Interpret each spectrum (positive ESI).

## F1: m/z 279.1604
80.9487 <44> 81.0707 <30>[C6H9+]
93.0705 <8>[C7H9+] 95.0864 <31>[C7H11+]
107.0859 <11>[C8H11+] 109.1019 <20>[C8H13+]
121.1019 <18>[C9H13+] 123.1175 <17>[C9H15+]
135.1174 <11>[C10H15+] 137.1330 <10>[C10H17+]
141.1280 <8>[C9H17O+] 149.0240 <100>[C8H5O3+]
149.0967 <10>[C10H13O+] 149.1330 <8>[C11H17+]
164.9211 <9> 243.2116 <15>
261.1871 <8> 261.2222 <29>
-> C16H23O4+; most likely C16H22O4 as [M+H]+. No structure assigned. Estimated probability 1.00. Retention 3.8 min. CE 25.
Chance of each structure for C16H22O4 [M+H]+: Dibutyl phthalate, CCCCOC(=O)c1ccccc1C(=O)OCCCC: 0.12; Octyl hydrogen phthalate, CCCCCCCCOC(=O)c1ccccc1C(=O)O: 0.03; other: 0.85

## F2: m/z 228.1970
81.0708 <39>[C6H9+] 83.0863 <36>[C6H11+]
93.0712 <12>[C7H9+] 95.0865 <81>[C7H11+]
97.0657 <13>[C6H9O+] 97.1020 <30>[C7H13+]
109.1020 <58>[C8H13+] 111.0810 <16>[C7H11O+]
119.0863 <18>[C9H11+] 133.1018 <19>[C10H13+ loss of C3H13NO2]
147.1172 <16>[C11H15+ loss of C2H11NO2] 151.1482 <16>
175.1490 <100>[C13H19+ loss of 2 H2O + NH3] 186.0598 <17>
193.1599 <54>[C13H21O+ loss of H2O + NH3] 210.1487 <21>
211.1701 <13>[C13H23O2+ loss of NH3] 228.1976 <24>[precursor]
-> Ion formula C13H26NO2+; adduct and structure open. Estimated probability 1.00. Retention 3.9 min. CE 25.

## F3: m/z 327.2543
81.0709 <29>[C6H9+] 83.0865 <21>[C6H11+]
89.0604 <12> 95.0864 <39>[C7H11+]
97.1022 <22>[C7H13+] 98.9850 <21>
109.1019 <32>[C8H13+] 111.1173 <14>[C8H15+]
123.1175 <21>[C9H15+] 135.1171 <13>[C10H15+]
207.2113 <12> 217.1957 <16>
225.2219 <18> 235.2063 <16>
271.2267 <28> 277.2165 <12>
295.2272 <17> 327.2543 <100>[precursor]
-> Ion formula C19H35O4+; adduct and structure open. Estimated probability 0.98. Retention 3.8 min. CE 25.

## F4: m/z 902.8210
81.0709 <5>[C6H9+] 83.0868 <4>
89.0605 <5> 95.0865 <6>[C7H11+]
109.1020 <4>[C8H13+] 247.2426 <4>
252.1915 <4> 265.2536 <7>
575.5089 <5>[C37H67O4+] 601.5192 <5>
603.5369 <100> 605.5477 <11>
677.1465 <4>
-> Lipid: TG 54:3 (C57H104O6, [M+NH4]+). Retention 3.8 min. CE 25.

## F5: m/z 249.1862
81.0708 <25>[C6H9+] 91.0552 <12>[C7H7+]
93.0707 <16>[C7H9+] 95.0863 <18>[C7H11+]
119.0863 <25>[C9H11+] 121.1019 <14>[C9H13+]
123.1183 <12>[C9H15+] 133.1022 <22>[C10H13+]
137.0961 <13> 151.0757 <15>[C9H11O2+ loss of C7H14]
151.1122 <16>[C10H15O+ loss of C6H10O] 161.1331 <12>[C12H17+ loss of C4H8O2]
180.8949 <21> 203.1803 <25>[C15H23+ loss of CH2O2]
221.1914 <34>[C15H25O+ loss of CO] 231.1761 <22>[C16H23O+ loss of H2O]
231.2121 <16> 249.1863 <100>[precursor]
-> Ion formula C16H25O2+; adduct and structure open. Estimated probability 0.99. Retention 3.9 min. CE 25.

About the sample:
Species: Mus musculus
Instrument: Thermo Q Exactive Plus Orbitrap
Sample metadata: treatment: normal diet; method: positive mode, reversed phase C18; material: liver; time: 16 weeks; genotype: wild type; chromatography: Reversed phase; ACQUITY UPLC CSH C18 (100 x 2.1mm,1.7um)
Study: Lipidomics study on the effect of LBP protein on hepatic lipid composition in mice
